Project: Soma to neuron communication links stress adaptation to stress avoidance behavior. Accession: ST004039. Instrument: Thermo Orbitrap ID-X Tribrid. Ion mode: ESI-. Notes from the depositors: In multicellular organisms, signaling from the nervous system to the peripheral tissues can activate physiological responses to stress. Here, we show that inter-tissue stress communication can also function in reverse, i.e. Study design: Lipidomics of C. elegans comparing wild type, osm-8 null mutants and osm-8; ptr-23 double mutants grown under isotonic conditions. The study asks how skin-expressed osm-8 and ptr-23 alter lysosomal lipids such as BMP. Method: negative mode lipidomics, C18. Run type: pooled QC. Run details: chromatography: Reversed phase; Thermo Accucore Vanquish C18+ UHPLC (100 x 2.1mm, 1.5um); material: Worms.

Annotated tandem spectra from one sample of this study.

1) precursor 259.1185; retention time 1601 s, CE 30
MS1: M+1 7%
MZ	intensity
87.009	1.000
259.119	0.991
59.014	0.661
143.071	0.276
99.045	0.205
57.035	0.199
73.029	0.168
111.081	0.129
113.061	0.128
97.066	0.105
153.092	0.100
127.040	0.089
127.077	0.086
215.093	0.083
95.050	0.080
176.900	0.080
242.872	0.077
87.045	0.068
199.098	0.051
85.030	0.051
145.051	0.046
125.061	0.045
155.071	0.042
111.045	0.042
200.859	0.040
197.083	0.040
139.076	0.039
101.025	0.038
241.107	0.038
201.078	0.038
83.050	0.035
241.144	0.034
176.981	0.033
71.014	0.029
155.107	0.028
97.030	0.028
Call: The ion is C12H19O6-.
Fragment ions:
57.035 C3H5O-
59.014 C2H3O2-
73.029 C3H5O2- (loss of C9H14O4)
85.030 C4H5O2- (loss of C8H14O4)
87.009 C3H3O3- (loss of C9H16O3)
87.045 C4H7O2- (loss of C8H12O4)
95.050 C6H7O- (loss of C6H12O5)
97.066 C6H9O- (loss of C6H10O5)
99.045 C5H7O2- (loss of C7H12O4)
111.045 C6H7O2- (loss of C6H12O4)
111.081 C7H11O- (loss of C5H8O5)
113.061 C6H9O2- (loss of C6H10O4)
125.061 C7H9O2- (loss of C5H10O4)
127.040 C6H7O3- (loss of C6H12O3)
127.077 C7H11O2- (loss of C5H8O4)
143.071 C7H11O3- (loss of C5H8O3)
145.051 C6H9O4- (loss of C6H10O2)
153.092 C9H13O2- (loss of C3H6O4)
155.071 C8H11O3- (loss of C4H8O3)
199.098 C10H15O4- (loss of C2H4O2)
215.093 C10H15O5- (loss of C2H4O)
259.119 C12H19O6- (precursor)

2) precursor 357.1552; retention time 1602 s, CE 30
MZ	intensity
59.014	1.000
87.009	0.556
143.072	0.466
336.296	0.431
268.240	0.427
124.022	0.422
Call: The ion is C17H25O8-.
Fragment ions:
59.014 C2H3O2-
87.009 C3H3O3-
143.072 C7H11O3-

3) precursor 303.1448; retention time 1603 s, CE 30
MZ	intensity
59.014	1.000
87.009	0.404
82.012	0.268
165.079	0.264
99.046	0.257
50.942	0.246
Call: The ion is C14H23O7-.
Fragment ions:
59.014 C2H3O2-
87.009 C3H3O3-
99.046 C5H7O2-

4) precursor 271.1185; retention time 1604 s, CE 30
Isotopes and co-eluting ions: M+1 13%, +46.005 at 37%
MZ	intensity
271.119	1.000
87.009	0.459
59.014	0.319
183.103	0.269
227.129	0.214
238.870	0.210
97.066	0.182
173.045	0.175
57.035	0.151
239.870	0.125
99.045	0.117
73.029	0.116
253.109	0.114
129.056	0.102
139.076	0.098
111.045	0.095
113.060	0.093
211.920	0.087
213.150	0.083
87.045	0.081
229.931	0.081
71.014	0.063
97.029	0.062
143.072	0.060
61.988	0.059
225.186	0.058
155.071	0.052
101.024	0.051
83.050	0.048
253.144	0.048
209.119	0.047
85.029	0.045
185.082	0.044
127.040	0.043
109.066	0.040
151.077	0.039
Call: The ion is C13H19O6-.
Fragment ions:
57.035 C3H5O-
59.014 C2H3O2-
71.014 C3H3O2-
73.029 C3H5O2- (loss of C10H14O4)
83.050 C5H7O- (loss of C8H12O5)
85.029 C4H5O2- (loss of C9H14O4)
87.009 C3H3O3- (loss of C10H16O3)
87.045 C4H7O2- (loss of C9H12O4)
97.029 C5H5O2- (loss of C8H14O4)
97.066 C6H9O- (loss of C7H10O5)
99.045 C5H7O2- (loss of C8H12O4)
101.024 C4H5O3- (loss of C9H14O3)
109.066 C7H9O- (loss of C6H10O5)
111.045 C6H7O2- (loss of C7H12O4)
113.060 C6H9O2- (loss of C7H10O4)
127.040 C6H7O3- (loss of C7H12O3)
129.056 C6H9O3- (loss of C7H10O3)
139.076 C8H11O2- (loss of C5H8O4)
143.072 C7H11O3- (loss of C6H8O3)
151.077 C9H11O2- (loss of C4H8O4)
155.071 C8H11O3- (loss of C5H8O3)
173.045 C7H9O5- (loss of C6H10O)
183.103 C10H15O3- (loss of C3H4O3)
185.082 C9H13O4- (loss of C4H6O2)
227.129 C12H19O4- (loss of CO2)
271.119 C13H19O6- (precursor)

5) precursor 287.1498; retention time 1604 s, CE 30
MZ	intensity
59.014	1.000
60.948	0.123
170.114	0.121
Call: The ion is C14H23O6-.
Fragment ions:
59.014 C2H3O2-

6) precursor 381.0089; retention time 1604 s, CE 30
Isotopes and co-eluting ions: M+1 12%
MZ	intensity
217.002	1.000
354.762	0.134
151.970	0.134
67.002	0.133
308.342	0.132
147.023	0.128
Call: Unassigned.

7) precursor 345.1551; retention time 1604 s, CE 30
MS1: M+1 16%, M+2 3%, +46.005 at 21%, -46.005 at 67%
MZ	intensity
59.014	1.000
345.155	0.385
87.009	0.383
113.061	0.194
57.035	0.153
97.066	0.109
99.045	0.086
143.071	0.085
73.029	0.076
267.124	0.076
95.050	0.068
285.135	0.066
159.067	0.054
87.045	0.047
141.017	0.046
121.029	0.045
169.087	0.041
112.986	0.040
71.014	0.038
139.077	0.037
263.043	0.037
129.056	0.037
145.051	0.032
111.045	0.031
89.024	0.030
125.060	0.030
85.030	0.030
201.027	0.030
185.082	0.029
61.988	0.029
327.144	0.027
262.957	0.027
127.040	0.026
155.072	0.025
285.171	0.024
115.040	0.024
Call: The ion is C16H25O8-.
Fragment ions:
57.035 C3H5O-
59.014 C2H3O2-
73.029 C3H5O2-
87.009 C3H3O3-
87.045 C4H7O2-
95.050 C6H7O-
97.066 C6H9O-
99.045 C5H7O2-
113.061 C6H9O2-
121.029 C7H5O2-
143.071 C7H11O3-
159.067 C7H11O4- (loss of C9H14O4)
169.087 C9H13O3- (loss of C7H12O5)
267.124 C14H19O5- (loss of C2H6O3)
285.135 C14H21O6- (loss of C2H4O2)
345.155 C16H25O8- (precursor)

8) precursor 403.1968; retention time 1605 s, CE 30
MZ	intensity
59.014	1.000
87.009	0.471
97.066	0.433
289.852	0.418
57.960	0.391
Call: The ion is C19H31O9-.
Fragment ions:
59.014 C2H3O2-
87.009 C3H3O3-
97.066 C6H9O-

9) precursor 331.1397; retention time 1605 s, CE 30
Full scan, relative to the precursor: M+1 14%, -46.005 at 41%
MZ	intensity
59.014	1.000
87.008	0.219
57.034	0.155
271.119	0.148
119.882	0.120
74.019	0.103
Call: The ion is C15H23O8-.
Fragment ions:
57.034 C3H5O-
59.014 C2H3O2-
87.008 C3H3O3-
271.119 C13H19O6- (loss of C2H4O2)

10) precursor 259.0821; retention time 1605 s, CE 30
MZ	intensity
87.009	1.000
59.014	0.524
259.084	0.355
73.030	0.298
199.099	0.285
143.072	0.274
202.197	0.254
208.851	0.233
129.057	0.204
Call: The ion is C11H15O7-.
Fragment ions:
59.014 C2H3O2-
73.030 C3H5O2- (loss of C8H10O5)
87.009 C3H3O3- (loss of C8H12O4)
143.072 C7H11O3- (loss of C4H4O4)
259.084 C11H15O7- (precursor)

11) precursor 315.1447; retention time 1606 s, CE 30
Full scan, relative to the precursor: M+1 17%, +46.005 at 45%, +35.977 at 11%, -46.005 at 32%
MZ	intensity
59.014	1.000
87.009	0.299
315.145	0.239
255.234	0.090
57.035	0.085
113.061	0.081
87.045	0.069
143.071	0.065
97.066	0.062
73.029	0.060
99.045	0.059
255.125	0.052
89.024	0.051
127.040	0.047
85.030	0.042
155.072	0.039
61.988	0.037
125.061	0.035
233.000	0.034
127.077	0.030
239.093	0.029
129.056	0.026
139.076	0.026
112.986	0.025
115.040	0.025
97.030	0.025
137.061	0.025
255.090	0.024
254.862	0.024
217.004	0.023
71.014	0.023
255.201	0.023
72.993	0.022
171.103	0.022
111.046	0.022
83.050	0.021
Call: Ion formula probably C15H23O7-.
Fragment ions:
57.035 C3H5O-
59.014 C2H3O2-
73.029 C3H5O2-
85.030 C4H5O2-
87.009 C3H3O3-
87.045 C4H7O2-
89.024 C3H5O3-
97.066 C6H9O-
99.045 C5H7O2-
113.061 C6H9O2-
127.040 C6H7O3- (loss of C9H16O4)
143.071 C7H11O3- (loss of C8H12O4)
315.145 C15H23O7- (precursor)

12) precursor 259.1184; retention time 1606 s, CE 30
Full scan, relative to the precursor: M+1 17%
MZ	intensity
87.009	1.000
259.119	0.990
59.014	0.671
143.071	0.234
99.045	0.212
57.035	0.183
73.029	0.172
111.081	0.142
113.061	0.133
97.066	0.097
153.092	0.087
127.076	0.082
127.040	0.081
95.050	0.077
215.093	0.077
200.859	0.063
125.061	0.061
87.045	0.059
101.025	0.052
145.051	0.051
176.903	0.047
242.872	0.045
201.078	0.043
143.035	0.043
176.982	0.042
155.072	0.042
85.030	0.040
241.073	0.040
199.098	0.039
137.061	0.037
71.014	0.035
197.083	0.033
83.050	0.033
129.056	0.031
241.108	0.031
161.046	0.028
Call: The ion is C12H19O6-.
Fragment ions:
57.035 C3H5O-
59.014 C2H3O2-
73.029 C3H5O2- (loss of C9H14O4)
85.030 C4H5O2- (loss of C8H14O4)
87.009 C3H3O3- (loss of C9H16O3)
87.045 C4H7O2- (loss of C8H12O4)
95.050 C6H7O- (loss of C6H12O5)
97.066 C6H9O- (loss of C6H10O5)
99.045 C5H7O2- (loss of C7H12O4)
101.025 C4H5O3- (loss of C8H14O3)
111.081 C7H11O- (loss of C5H8O5)
113.061 C6H9O2- (loss of C6H10O4)
125.061 C7H9O2- (loss of C5H10O4)
127.040 C6H7O3- (loss of C6H12O3)
127.076 C7H11O2- (loss of C5H8O4)
143.035 C6H7O4- (loss of C6H12O2)
143.071 C7H11O3- (loss of C5H8O3)
145.051 C6H9O4- (loss of C6H10O2)
153.092 C9H13O2- (loss of C3H6O4)
155.072 C8H11O3- (loss of C4H8O3)
215.093 C10H15O5- (loss of C2H4O)
259.119 C12H19O6- (precursor)

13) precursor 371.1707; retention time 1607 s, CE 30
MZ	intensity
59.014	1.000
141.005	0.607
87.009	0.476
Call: The ion is C18H27O8-.
Fragment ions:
59.014 C2H3O2-
87.009 C3H3O3-
141.005 C2H5O7-

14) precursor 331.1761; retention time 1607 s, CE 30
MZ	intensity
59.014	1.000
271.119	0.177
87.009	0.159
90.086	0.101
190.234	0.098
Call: The ion is C16H27O7-.
Fragment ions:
59.014 C2H3O2-
87.009 C3H3O3-
271.119 C13H19O6- (loss of C3H8O)

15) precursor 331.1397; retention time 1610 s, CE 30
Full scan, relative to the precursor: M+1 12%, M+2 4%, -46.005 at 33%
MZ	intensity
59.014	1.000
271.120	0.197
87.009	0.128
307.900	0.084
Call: The ion is C15H23O8-.
Fragment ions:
59.014 C2H3O2-
87.009 C3H3O3-
271.120 C13H19O6- (loss of C2H4O2)

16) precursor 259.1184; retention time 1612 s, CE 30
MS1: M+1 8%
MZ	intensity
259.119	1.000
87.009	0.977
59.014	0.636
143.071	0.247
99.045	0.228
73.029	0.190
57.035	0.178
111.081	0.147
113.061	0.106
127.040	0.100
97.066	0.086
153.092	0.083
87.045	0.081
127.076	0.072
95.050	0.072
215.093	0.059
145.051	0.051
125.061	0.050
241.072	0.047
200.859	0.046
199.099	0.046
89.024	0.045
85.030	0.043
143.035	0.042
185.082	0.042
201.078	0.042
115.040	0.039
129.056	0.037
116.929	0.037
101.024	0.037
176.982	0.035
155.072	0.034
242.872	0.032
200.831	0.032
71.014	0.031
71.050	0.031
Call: The ion is C12H19O6-.
Fragment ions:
57.035 C3H5O-
59.014 C2H3O2-
73.029 C3H5O2- (loss of C9H14O4)
85.030 C4H5O2- (loss of C8H14O4)
87.009 C3H3O3- (loss of C9H16O3)
87.045 C4H7O2- (loss of C8H12O4)
89.024 C3H5O3- (loss of C9H14O3)
95.050 C6H7O- (loss of C6H12O5)
97.066 C6H9O- (loss of C6H10O5)
99.045 C5H7O2- (loss of C7H12O4)
111.081 C7H11O- (loss of C5H8O5)
113.061 C6H9O2- (loss of C6H10O4)
125.061 C7H9O2- (loss of C5H10O4)
127.040 C6H7O3- (loss of C6H12O3)
127.076 C7H11O2- (loss of C5H8O4)
143.035 C6H7O4- (loss of C6H12O2)
143.071 C7H11O3- (loss of C5H8O3)
145.051 C6H9O4- (loss of C6H10O2)
153.092 C9H13O2- (loss of C3H6O4)
185.082 C9H13O4- (loss of C3H6O2)
201.078 C9H13O5- (loss of C3H6O)
215.093 C10H15O5- (loss of C2H4O)
259.119 C12H19O6- (precursor)

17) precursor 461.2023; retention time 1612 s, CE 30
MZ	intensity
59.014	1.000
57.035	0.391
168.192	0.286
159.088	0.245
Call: The ion is C21H33O11-.
Fragment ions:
57.035 C3H5O-
59.014 C2H3O2-

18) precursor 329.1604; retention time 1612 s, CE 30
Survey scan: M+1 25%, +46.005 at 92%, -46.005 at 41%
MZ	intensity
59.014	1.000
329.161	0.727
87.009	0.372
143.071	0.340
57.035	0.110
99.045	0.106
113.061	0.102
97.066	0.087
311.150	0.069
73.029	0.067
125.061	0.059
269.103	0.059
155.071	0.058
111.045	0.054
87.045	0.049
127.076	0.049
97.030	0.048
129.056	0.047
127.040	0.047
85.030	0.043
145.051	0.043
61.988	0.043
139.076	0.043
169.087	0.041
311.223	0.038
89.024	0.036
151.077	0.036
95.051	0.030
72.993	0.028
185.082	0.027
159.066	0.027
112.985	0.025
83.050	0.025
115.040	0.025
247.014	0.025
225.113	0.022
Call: The ion is C16H25O7-.
Fragment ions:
57.035 C3H5O-
59.014 C2H3O2-
73.029 C3H5O2-
85.030 C4H5O2-
87.009 C3H3O3-
87.045 C4H7O2-
97.030 C5H5O2-
97.066 C6H9O-
99.045 C5H7O2-
111.045 C6H7O2-
113.061 C6H9O2-
125.061 C7H9O2-
127.040 C6H7O3-
127.076 C7H11O2-
129.056 C6H9O3-
139.076 C8H11O2- (loss of C8H14O5)
143.071 C7H11O3- (loss of C9H14O4)
145.051 C6H9O4- (loss of C10H16O3)
155.071 C8H11O3- (loss of C8H14O4)
169.087 C9H13O3- (loss of C7H12O4)
269.103 C13H17O6- (loss of C3H8O)
311.150 C16H23O6- (loss of H2O)
329.161 C16H25O7- (precursor)
